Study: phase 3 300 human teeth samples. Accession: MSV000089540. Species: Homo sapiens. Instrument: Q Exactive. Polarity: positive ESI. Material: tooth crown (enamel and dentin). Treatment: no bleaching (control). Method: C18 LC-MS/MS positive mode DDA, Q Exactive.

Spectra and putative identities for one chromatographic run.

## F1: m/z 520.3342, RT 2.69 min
87.0442 Th / 106 "C4H7O2+"
89.0599 Th / 999 "C4H9O2+"
101.0711 Th / 46
133.0863 Th / 559 "C6H13O3+"
177.1017 Th / 46
-> Tentative: undecaethylene glycol (C22H46O12, [M+NH4]+), OCCOCCOCCOCCOCCOCCOCCOCCOCCOCCOCCO, or a close isomer.

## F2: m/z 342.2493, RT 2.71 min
57.0340 Th / 999 "C3H5O+"
59.0496 Th / 600 "C3H7O+"
69.0702 Th / 75 "C5H9+"
70.0654 Th / 83
73.0287 Th / 368 "C3H5O2+"
73.0651 Th / 82 "C4H9O+"
75.0443 Th / 649 "C3H7O2+"
91.0392 Th / 90 "C3H7O3+"
97.0650 Th / 165 "C6H9O+"
99.0806 Th / 176 "C6H11O+"
105.0337 Th / 343 "C7H5O+"
113.0601 Th / 245 "C6H9O2+"
115.0756 Th / 647 "C6H11O2+"
117.0911 Th / 122 "C6H13O2+"
133.0863 Th / 609 "C6H13O3+"
163.0756 Th / 486 "C10H11O2+"
173.1173 Th / 270 "C9H17O3+"
183.1494 Th / 72
191.1279 Th / 232
249.1705 Th / 43 "C12H25O5+ (loss of C3H11NO2)"
325.2211 Th / 56
-> Likely formula C15H32O7 ([M+NH4]+, ion C15H36NO7+). Estimated probability 0.96.
Candidates for C15H32O7 [M+NH4]+, with the chance of each: CC(O)COCC(COCC(C)OCC(C)O)OCC(C)O: 10%; not listed: 90%

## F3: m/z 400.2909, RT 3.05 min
55.0549 Th / 44 "C4H7+"
57.0341 Th / 999 "C3H5O+"
59.0497 Th / 816 "C3H7O+"
69.0703 Th / 67 "C5H9+"
73.0288 Th / 396 "C3H5O2+"
73.0651 Th / 79 "C4H9O+"
75.0444 Th / 740 "C3H7O2+"
85.0650 Th / 51 "C5H9O+"
89.0599 Th / 170 "C4H9O2+"
91.0391 Th / 76 "C3H7O3+"
97.0650 Th / 151 "C6H9O+"
99.0806 Th / 183 "C6H11O+"
113.0600 Th / 206 "C6H9O2+"
115.0756 Th / 647 "C6H11O2+"
117.0912 Th / 167 "C6H13O2+"
133.0864 Th / 662 "C6H13O3+"
173.1178 Th / 245 "C9H17O3+"
191.1279 Th / 143 "C9H19O4+"
-> Likely formula C18H38O8 ([M+NH4]+, ion C18H42NO8+). Estimated probability 0.98.

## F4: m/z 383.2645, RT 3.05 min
55.0549 Th / 54 "C4H7+"
57.0340 Th / 999 "C3H5O+"
59.0497 Th / 769 "C3H7O+"
73.0287 Th / 332 "C3H5O2+"
73.0652 Th / 71 "C4H9O+"
75.0444 Th / 588 "C3H7O2+"
97.0650 Th / 192 "C6H9O+"
99.0807 Th / 149 "C6H11O+"
113.0599 Th / 131 "C6H9O2+"
115.0756 Th / 330 "C6H11O2+"
117.0912 Th / 129 "C6H13O2+"
133.0863 Th / 369 "C6H13O3+"
173.1171 Th / 58 "C9H17O3+"
191.1284 Th / 61 "C9H19O4+"
-> Likely formula C18H38O8 ([M+H]+, ion C18H39O8+). Likely class: Organooxygen compounds. Estimated probability 0.85.

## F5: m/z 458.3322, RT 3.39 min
55.0548 Th / 52 "C4H7+"
57.0340 Th / 770 "C3H5O+"
59.0497 Th / 999 "C3H7O+"
69.0702 Th / 73 "C5H9+"
73.0288 Th / 298 "C3H5O2+"
73.0651 Th / 143 "C4H9O+"
75.0444 Th / 574 "C3H7O2+"
91.0391 Th / 44 "C3H7O3+"
97.0650 Th / 172 "C6H9O+"
99.0806 Th / 205 "C6H11O+"
113.0598 Th / 179 "C6H9O2+"
115.0755 Th / 405 "C6H11O2+"
117.0913 Th / 207 "C6H13O2+"
123.0425 Th / 42
133.0863 Th / 563 "C6H13O3+"
173.1176 Th / 258 "C9H17O3+"
191.1282 Th / 119 "C9H19O4+"
-> Likely formula C21H44O9 ([M+NH4]+, ion C21H48NO9+). Likely class: Organooxygen compounds. Estimated probability 0.99.
Candidates for C21H44O9 [M+NH4]+, with the chance of each: CC(O)COC(C)COCC(COCC(C)OCC(C)O)OCC(C)OCC(C)O: 18%; CC(CO)OCC(C)OCC(C)OCC(C)OCC(C)OCC(C)OCC(O)CO: 9%; CC(O)COC(CO)COC(C)COC(C)COC(C)COC(C)COC(C)CO (in silico): 5%; not listed: 68%

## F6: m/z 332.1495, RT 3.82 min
55.0548 Th / 132 "C4H7+"
57.0340 Th / 151 "C3H5O+"
59.0496 Th / 174 "C3H7O+"
69.0703 Th / 351 "C5H9+"
71.0495 Th / 91 "C4H7O+"
73.0651 Th / 83 "C4H9O+"
79.0545 Th / 82 "C6H7+"
81.0701 Th / 150 "C6H9+"
85.0286 Th / 109 "C4H5O2+"
85.0650 Th / 107 "C5H9O+"
93.0702 Th / 152 "C7H9+"
95.0857 Th / 258 "C7H11+"
97.0650 Th / 999 "C6H9O+"
99.0439 Th / 242 "C5H7O2+"
101.0600 Th / 664 "C5H9O2+"
109.0650 Th / 224 "C7H9O+"
109.1011 Th / 91 "C8H13+"
111.0441 Th / 133 "C6H7O2+"
111.0808 Th / 186 "C7H11O+"
113.0600 Th / 541 "C6H9O2+"
115.0757 Th / 195 "C6H11O2+"
121.0648 Th / 98 "C8H9O+"
123.0808 Th / 224 "C8H11O+"
131.0707 Th / 349 "C6H11O3+"
137.0965 Th / 110 "C9H13O+"
149.0600 Th / 545 "C9H9O2+"
150.0635 Th / 445
169.0862 Th / 159 "C9H13O3+"
-> Ion formula probably C18H22NO5+. Estimated probability 0.59.

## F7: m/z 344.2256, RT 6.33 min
55.0184 Th / 498 "C3H3O+"
57.0704 Th / 590 "C4H9+"
71.0859 Th / 409 "C5H11+"
73.0287 Th / 999 "C3H5O2+"
85.1013 Th / 297 "C6H13+"
105.0007 Th / 808 "C3H5O2S+"
105.0335 Th / 220 "C7H5O+"
106.0370 Th / 56
158.0275 Th / 203 "C6H8NO2S+"
163.0755 Th / 244 "C10H11O2+"
164.0790 Th / 90
-> Likely formula C18H33NO3S ([M+H]+, ion C18H34NO3S+). Estimated probability 0.72.
Candidates for C18H33NO3S [M+H]+, with the chance of each: CCCCCCCCCCCCOC(=O)CCS(=O)CCC#N (in silico): 15%; not listed: 85%
